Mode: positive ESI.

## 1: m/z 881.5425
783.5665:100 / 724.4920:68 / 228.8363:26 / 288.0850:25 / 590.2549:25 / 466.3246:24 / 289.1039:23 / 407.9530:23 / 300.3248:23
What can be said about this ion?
No confident match or formula.

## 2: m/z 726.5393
585.5212:100 C39H69O3+ / 57.0700:32 C4H9+ / 71.0854:30 C5H11+ / 85.1008:27 C6H13+ / 419.9769:22 / 216.1781:22 / 81.0933:17
What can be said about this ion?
Ion formula C41H77NO7P+; adduct and structure open. Likely class: Glycerophospholipids.

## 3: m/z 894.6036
617.5488:100 C40H73O4+ / 341.3043:23 C21H41O3+ / 547.7834:17 / 252.0507:16 / 162.0456:15
What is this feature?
[M+NH4]+ of PI 37:2, C46H85O13P (rule-based lipid annotation). Sum composition; the individual chains are not resolved.

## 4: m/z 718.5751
184.0726:100 C5H15NO4P+ / 718.5651:4 precursor
Best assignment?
Lipid: PC O-32:1 (C40H80NO7P, [M+H]+). Only the total of carbons and double bonds is known.

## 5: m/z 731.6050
184.0728:100 C5H15NO4P+
What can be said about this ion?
Fragments are those of a sphingomyelin. Mass fits SM 36:1;O2, C41H83N2O6P, as [M+H]+.

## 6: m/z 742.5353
601.5162:100 C39H69O4+ / 313.2727:36 C19H37O3+ / 184.0734:22 C5H15NO4P+ / 341.3029:8 C21H41O3+ / 272.7948:8 / 95.0860:7 C7H11+ / 77.0600:5 C3H9O2+
Best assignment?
Ion formula C41H77NO8P+; adduct and structure open. Likely class: Glycerophospholipids.

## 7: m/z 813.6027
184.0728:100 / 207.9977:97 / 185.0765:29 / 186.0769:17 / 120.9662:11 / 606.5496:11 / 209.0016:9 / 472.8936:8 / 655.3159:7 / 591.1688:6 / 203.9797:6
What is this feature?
Unknown.

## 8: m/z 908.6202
631.5640:100 C41H75O4+
Best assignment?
[M+NH4]+ of PI 38:2, C47H87O13P (rule-based lipid annotation).

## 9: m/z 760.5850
184.0728:100 C5H15NO4P+ / 185.0762:14
Annotation?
Ion C42H83NO8P+, likely [M+H]+ of C42H82NO8P; structure open. Likely class: Glycerophospholipids.

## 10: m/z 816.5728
631.5643:100 C41H75O4+
Annotation?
Lipid: PS 38:2 (C44H82NO10P, [M+H]+). Sum composition; the individual chains are not resolved.

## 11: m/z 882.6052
605.5482:100 C39H73O4+ / 341.3039:16 C21H41O3+
Best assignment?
Fragments are those of a phosphatidylinositol. Mass fits PI 36:1, C45H85O13P, as [M+NH4]+.

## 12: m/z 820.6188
184.0726:100 C5H15NO4P+ / 732.3724:5 / 662.9395:5 / 429.2670:5 / 309.7059:4 / 173.9371:4 / 293.6850:4
Identity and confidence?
Lipid: PC O-40:6 (C48H86NO7P, [M+H]+). Sum composition; the individual chains are not resolved.

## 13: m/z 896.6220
619.5641:100 C40H75O4+ / 852.3483:13 / 536.2288:11 / 532.6766:11 / 403.4330:10 / 134.9832:10 C3H4O4P+ / 100.8504:10
Annotation?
[M+NH4]+ of PI 37:1, C46H87O13P (rule-based lipid annotation).

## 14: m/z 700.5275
337.2720:100 C21H37O3+ / 364.2587:33 C18H39NO4P+ / 279.2651:28 / 645.9988:27 / 204.1241:25 / 544.4585:24 / 259.8827:20
Which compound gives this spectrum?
Ion formula C39H75NO7P+; adduct and structure open. Likely class: Glycerophospholipids.

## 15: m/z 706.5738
184.0726:100 C5H15NO4P+
Best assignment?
[M+H]+ of PC O-31:0, C39H80NO7P (rule-based lipid annotation). Only the total of carbons and double bonds is known.

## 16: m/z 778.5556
593.5480:100 C38H73O4+ / 184.0728:30 C5H15NO4P+ / 65.9500:4 / 146.9813:4
Which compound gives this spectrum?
[M+H]+ of PS 35:0, C41H80NO10P.

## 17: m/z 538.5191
264.2675:100 C18H34N+ / 520.5042:16 / 282.2778:14 C18H36NO+ / 236.2381:7 / 130.9835:6 / 184.0326:5 / 190.8148:5 / 145.1268:5 / 115.8378:5 / 89.9692:5
Best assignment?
Head-group and chain ions give ceramide: Cer 18:1;O2/16:0, C34H67NO3, [M+H]+.

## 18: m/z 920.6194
643.5624:100 C42H75O4+ / 432.9857:41 / 722.1013:39 / 519.7167:37 / 114.9115:35 / 226.1003:34 / 113.0511:31 / 79.9915:24
What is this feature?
PI 39:3, C48H87O13P, [M+NH4]+; phosphatidylinositol by its class-specific fragments. Sum composition; the individual chains are not resolved.

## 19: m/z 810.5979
184.0727:100 C5H15NO4P+ / 810.5989:5 precursor
Best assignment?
Lipid: PC 38:4 (C46H84NO8P, [M+H]+).

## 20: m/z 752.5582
363.2885:100 C23H39O3+ / 390.2742:24 C20H41NO4P+ / 611.5394:23 C41H71O3+ / 185.0766:16 / 631.6326:11 / 236.0376:10 / 747.3120:10 / 186.9946:9 / 230.8335:9 / 63.9885:8 / 65.9866:8 / 65.9758:7
Annotation?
[M+H]+ of PE O-38:5, C43H78NO7P.

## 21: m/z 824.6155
184.0728:100 C5H15NO4P+ / 423.8131:7 / 266.8037:6 / 264.0161:6 / 129.0049:5
Identity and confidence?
Ion formula C47H87NO8P+; adduct and structure open. Likely class: Glycerophospholipids.

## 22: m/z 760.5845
184.0728:100 C5H15NO4P+ / 760.5814:7 precursor
Best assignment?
Ion C42H83NO8P+, likely [M+H]+ of C42H82NO8P; structure open. Likely class: Glycerophospholipids.

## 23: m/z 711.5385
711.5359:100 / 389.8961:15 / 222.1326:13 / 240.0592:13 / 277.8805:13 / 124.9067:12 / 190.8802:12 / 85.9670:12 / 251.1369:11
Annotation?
No annotation.

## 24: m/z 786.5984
184.0727:100 C5H15NO4P+ / 786.5981:6 precursor
What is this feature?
Ion formula C44H85NO8P+; adduct and structure open. Likely class: Glycerophospholipids.

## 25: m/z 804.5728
619.5640:100 C40H75O4+ / 184.0731:17 / 97.1008:5 C7H13+ / 328.7661:4 / 95.0859:4 C7H11+ / 265.2532:4 / 405.0907:4
Annotation?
Lipid: PS 37:1 (C43H82NO10P, [M+H]+). Sum composition; the individual chains are not resolved.

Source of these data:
Species: Homo sapiens
Mass spectrometer: Thermo Q Exactive Orbitrap
Genotype: empty vector control
Strain: CWR22res
Material: prostate cancer cells
Extract: butanol-methanol 1:1
Run details: chromatography: Reversed phase; Acquity CSH C18 (100 x 2.1mm, 1.7um); condition: CWR22res_EV
Project: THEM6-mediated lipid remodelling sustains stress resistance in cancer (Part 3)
